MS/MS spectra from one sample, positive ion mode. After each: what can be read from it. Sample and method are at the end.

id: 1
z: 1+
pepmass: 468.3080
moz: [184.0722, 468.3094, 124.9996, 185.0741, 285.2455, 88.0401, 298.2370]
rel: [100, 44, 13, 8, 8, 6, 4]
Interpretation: Peaks explained: 298.2370 C17H32NO3+, 184.0722 C5H15NO4P+, 124.9996 C2H6O4P+. Composition C22H47NO7P+; not identified further. Class: Glycerophospholipids. Estimated probability 1.00. Retention time: 394 s.

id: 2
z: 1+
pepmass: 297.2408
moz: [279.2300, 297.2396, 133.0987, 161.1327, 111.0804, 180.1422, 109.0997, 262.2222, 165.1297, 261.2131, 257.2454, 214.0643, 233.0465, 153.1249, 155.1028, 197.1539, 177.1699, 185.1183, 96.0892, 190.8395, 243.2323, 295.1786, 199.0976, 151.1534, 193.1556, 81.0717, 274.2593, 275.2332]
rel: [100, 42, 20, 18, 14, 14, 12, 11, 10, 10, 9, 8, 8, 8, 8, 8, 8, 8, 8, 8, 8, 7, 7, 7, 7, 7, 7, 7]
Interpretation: Composition C18H33O3+; not identified further. Estimated probability 0.98. Retention time: 370 s.

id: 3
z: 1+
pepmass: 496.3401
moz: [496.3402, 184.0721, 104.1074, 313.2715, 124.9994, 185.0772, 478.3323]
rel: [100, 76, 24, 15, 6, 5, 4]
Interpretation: Fragments are those of a lysophosphatidylcholine. Mass fits LPC 16:0, C24H50NO7P, as [M+H]+. Retention time: 453 s.

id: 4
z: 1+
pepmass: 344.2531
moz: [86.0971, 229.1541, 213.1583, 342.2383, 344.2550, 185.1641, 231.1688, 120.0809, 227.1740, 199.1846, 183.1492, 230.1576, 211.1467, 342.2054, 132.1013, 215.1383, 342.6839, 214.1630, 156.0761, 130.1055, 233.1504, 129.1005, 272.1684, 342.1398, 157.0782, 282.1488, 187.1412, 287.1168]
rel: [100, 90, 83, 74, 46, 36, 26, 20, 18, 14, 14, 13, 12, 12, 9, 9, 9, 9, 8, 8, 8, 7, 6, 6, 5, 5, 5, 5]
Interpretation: Main product ions: 229.1541 C11H21N2O3+, 86.0971 C5H12N+. Likely formula C17H33N3O4 ([M+H]+, ion C17H34N3O4+). Estimated probability 0.97. Retention time: 170 s.

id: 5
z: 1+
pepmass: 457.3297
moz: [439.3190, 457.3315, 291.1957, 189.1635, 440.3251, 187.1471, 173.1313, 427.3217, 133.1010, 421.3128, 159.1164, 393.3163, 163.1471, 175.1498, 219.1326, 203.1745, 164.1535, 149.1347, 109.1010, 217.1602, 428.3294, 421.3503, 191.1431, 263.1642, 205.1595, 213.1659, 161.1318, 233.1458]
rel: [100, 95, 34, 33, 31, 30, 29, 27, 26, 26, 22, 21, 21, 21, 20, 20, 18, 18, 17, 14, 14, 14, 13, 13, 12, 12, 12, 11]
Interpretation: Fragments: 439.3190 C29H43O3+, 291.1957 C18H27O3+, 189.1635 C14H21+. Composition C29H45O4+; not identified further. Estimated probability 1.00. Retention time: 346 s.

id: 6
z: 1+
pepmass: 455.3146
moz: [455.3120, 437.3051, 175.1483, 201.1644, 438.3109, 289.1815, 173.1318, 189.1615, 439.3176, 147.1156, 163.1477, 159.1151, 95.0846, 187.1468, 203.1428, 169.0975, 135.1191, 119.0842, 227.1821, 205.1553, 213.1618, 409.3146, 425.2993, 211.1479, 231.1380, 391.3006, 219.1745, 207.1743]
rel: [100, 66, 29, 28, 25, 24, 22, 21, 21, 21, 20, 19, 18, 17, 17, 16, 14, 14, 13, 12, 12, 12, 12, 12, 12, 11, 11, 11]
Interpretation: Peaks explained: 437.3051 C29H41O3+, 175.1483 C13H19+. Composition C29H43O4+; not identified further. Estimated probability 1.00. Retention time: 375 s.

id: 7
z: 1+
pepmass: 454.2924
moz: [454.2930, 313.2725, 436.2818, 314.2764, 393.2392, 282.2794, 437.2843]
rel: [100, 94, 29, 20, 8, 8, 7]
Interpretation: Assigned ions: 436.2818 C21H43NO6P+, 313.2725 C19H37O3+. Lipid: LPE 16:0 (C21H44NO7P, [M+H]+). Retention time: 451 s.

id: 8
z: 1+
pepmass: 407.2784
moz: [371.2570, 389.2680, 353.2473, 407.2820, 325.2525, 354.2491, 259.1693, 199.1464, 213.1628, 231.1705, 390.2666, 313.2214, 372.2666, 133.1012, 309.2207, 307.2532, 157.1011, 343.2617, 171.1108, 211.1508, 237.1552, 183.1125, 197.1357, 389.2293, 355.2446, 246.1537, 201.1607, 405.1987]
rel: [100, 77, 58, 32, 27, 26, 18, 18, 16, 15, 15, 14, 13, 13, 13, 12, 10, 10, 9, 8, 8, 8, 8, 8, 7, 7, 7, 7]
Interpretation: Fragments: 389.2680 C24H37O4+, 371.2570 C24H35O3+, 353.2473 C24H33O2+. Composition C24H39O5+; not identified further. Class: Steroids and steroid derivatives. Estimated probability 1.00. Retention time: 276 s.

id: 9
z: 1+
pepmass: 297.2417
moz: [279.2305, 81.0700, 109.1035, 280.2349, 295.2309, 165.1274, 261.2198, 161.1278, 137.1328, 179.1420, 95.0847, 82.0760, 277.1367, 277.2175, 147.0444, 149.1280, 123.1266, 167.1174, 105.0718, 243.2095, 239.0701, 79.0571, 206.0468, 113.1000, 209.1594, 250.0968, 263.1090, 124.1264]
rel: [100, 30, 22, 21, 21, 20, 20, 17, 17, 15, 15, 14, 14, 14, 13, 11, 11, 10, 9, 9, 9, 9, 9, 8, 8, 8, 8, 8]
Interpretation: Fragments: 279.2305 C18H31O2+, 261.2198 C18H29O+, 179.1420 C12H19O+, 165.1274 C11H17O+, 137.1328 C10H17+, 81.0700 C6H9+. Composition C18H33O3+; not identified further. Estimated probability 1.00. Retention time: 331 s.

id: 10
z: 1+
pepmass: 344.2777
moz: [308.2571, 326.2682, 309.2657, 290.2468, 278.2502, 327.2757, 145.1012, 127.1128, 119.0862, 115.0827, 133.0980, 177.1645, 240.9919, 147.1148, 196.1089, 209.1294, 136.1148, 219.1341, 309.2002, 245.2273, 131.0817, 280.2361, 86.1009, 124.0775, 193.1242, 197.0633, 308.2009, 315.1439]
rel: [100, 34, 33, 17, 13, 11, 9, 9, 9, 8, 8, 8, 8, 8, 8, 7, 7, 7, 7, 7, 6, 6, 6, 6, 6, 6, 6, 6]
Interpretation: Fragment formulas: 326.2682 C19H36NO3+, 308.2571 C19H34NO2+. Composition C19H38NO4+; not identified further. Estimated probability 0.95. Retention time: 250 s.

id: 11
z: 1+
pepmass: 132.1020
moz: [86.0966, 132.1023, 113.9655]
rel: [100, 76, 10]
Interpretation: Likely formula C6H13NO2 ([M+H]+, ion C6H14NO2+). Class: Carboxylic acids and derivatives. Estimated probability 0.98. Retention time: 288 s.
Chance of each structure for C6H13NO2 [M+H]+: Leucine, CC(C)CC(N)C(=O)O 0.12; Isoleucine, CCC(C)C(N)C(=O)O 0.04; not listed 0.84

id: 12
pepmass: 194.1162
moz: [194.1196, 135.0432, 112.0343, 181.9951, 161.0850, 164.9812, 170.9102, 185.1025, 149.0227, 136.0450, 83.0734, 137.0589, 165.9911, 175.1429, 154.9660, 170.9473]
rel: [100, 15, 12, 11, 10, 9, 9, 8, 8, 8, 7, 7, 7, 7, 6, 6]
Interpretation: No confident match or formula. Retention time: 335 s.

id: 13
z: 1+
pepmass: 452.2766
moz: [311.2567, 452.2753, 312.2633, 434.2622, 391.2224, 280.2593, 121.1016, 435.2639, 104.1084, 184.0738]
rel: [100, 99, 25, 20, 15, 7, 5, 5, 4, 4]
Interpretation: Fragment formulas: 391.2224 C19H36O6P+, 311.2567 C19H35O3+. Level 3: LPE 16:1 | C21H42NO7P | [M+H]+. Retention time: 415 s.

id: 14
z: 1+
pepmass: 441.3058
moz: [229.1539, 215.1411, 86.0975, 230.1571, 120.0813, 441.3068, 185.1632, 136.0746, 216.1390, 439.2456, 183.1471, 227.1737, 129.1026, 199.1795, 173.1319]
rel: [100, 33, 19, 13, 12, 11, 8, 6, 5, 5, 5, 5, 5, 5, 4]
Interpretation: Peaks explained: 229.1539 C11H21N2O3+, 227.1737 C12H23N2O2+, 216.1390 C14H18NO+, 136.0746 C8H10NO+, 129.1026 C6H13N2O+, 120.0813 C8H10N+. Likely formula C22H40N4O5 ([M+H]+, ion C22H41N4O5+). Estimated probability 0.95. Retention time: 184 s.

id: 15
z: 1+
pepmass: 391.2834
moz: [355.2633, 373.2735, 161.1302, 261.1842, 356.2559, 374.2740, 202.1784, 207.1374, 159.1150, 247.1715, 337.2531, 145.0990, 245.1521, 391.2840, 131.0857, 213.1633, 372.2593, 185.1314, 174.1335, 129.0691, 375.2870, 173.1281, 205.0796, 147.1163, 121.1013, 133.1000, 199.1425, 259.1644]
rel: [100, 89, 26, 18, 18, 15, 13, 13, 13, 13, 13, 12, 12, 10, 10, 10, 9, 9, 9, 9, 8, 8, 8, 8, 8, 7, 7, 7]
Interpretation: Fragments: 373.2735 C24H37O3+, 355.2633 C24H35O2+. Composition C24H39O4+; not identified further. Class: Steroids and steroid derivatives. Estimated probability 1.00. Retention time: 339 s.

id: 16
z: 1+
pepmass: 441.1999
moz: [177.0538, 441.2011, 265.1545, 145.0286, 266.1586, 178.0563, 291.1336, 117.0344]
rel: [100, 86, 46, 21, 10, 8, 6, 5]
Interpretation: Peaks explained: 265.1545 C14H21N2O3+, 177.0538 C10H9O3+. C24H28N2O6, [M+H]+: Diferuloyl putrescine or an isomer (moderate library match). COc1cc(C=CC(=O)NCCCCNC(=O)C=Cc2ccc(O)c(OC)c2)ccc1O. Class: Benzenoids > Phenols. Retention time: 241 s.

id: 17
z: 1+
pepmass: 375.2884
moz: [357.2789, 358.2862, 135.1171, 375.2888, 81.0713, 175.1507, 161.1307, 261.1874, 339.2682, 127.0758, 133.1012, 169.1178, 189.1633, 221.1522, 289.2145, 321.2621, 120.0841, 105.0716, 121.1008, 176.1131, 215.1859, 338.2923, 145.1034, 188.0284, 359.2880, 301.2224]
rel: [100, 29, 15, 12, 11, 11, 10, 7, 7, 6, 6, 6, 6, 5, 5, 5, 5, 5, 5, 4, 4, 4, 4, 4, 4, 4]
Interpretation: Main product ions: 357.2789 C24H37O2+, 339.2682 C24H35O+, 135.1171 C10H15+, 127.0758 C7H11O2+. Composition C24H39O3+; not identified further. Class: Steroids and steroid derivatives. Estimated probability 1.00. Retention time: 355 s.

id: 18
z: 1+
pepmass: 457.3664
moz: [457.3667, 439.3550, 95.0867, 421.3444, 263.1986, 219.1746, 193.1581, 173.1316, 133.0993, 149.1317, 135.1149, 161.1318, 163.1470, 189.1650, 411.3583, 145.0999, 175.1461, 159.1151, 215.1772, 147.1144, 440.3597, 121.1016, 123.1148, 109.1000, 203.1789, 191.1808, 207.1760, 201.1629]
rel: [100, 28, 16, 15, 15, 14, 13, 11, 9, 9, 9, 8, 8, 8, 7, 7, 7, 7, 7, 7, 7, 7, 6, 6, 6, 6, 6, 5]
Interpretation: Fragment formulas: 439.3550 C30H47O2+, 421.3444 C30H45O+, 263.1986 C17H27O2+. Likely formula C30H48O3 ([M+H]+, ion C30H49O3+). Estimated probability 0.93. Retention time: 437 s.

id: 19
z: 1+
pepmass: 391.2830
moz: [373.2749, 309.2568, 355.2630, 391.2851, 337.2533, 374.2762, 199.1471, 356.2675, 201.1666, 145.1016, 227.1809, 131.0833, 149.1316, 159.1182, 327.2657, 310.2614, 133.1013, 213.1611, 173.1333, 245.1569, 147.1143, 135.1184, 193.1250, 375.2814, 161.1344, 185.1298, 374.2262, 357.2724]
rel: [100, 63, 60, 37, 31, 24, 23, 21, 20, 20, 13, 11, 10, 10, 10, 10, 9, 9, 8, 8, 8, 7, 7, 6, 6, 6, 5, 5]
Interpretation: Losses: H2O (water) to 373.2749, H4O2 (two waters) to 355.2630. [M+H]+ of C24H38O4. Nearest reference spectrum 12-Ketolithocholic acid, CC(CCC(=O)O)C1CCC2C3CCC4CC(O)CCC4(C)C3CC(=O)C12C; the fit is partial, so an isomer is as likely. Class: Steroids and steroid derivatives. Retention time: 378 s.

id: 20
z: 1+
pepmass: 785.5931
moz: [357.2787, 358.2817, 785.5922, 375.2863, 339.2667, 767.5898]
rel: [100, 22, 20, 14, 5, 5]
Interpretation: Assigned ions: 357.2787 C24H37O2+, 339.2667 C24H35O+. Composition C48H81O8+; not identified further. Class: Steroids and steroid derivatives. Estimated probability 1.00. Retention time: 409 s.
Chance of each structure for C24H40O4 [2M+H]+: Deoxycholic acid, CC(CCC(=O)O)C1CCC2C3CCC4CC(O)CCC4(C)C3CC(O)C12C 0.30; ChenoDeoxyCholic acid, CC(CCC(=O)O)C1CCC2C3C(O)CC4CC(O)CCC4(C)C3CCC12C 0.13; Hyodeoxycholic acid, CC(CCC(=O)O)C1CCC2C3CC(O)C4CC(O)CCC4(C)C3CCC12C 0.05; CC(CCC(=O)O)C1CCC2C3CCC4CC(O)CCC4(C)C3C(O)CC12C 0.04; 1beta,3alpha-Dihydroxy-5beta-cholan-24-oic Acid, CC(CCC(=O)O)C1CCC2C3CCC4CC(O)CC(O)C4(C)C3CCC12C 0.03; not listed 0.45

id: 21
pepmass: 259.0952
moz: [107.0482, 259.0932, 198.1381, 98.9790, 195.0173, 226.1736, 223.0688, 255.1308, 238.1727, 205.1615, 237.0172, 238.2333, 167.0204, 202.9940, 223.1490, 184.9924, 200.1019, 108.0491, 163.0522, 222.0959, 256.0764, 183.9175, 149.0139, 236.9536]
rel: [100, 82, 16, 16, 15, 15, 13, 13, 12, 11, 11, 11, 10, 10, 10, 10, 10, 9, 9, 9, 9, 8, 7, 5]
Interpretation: Unknown. Retention time: 283 s.

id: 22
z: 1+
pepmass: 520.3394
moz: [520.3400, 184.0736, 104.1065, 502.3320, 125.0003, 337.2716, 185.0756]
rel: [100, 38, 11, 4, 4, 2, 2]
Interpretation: Main product ions: 337.2716 C21H37O3+, 184.0736 C5H15NO4P+, 125.0003 C2H6O4P+, 104.1065 C5H14NO+. Fragments are those of a lysophosphatidylcholine. Mass fits LPC 18:2, C26H50NO7P, as [M+H]+. Retention time: 440 s.

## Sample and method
Organism or sample type: Mus musculus
Mass spectrometer: maXis
Preparation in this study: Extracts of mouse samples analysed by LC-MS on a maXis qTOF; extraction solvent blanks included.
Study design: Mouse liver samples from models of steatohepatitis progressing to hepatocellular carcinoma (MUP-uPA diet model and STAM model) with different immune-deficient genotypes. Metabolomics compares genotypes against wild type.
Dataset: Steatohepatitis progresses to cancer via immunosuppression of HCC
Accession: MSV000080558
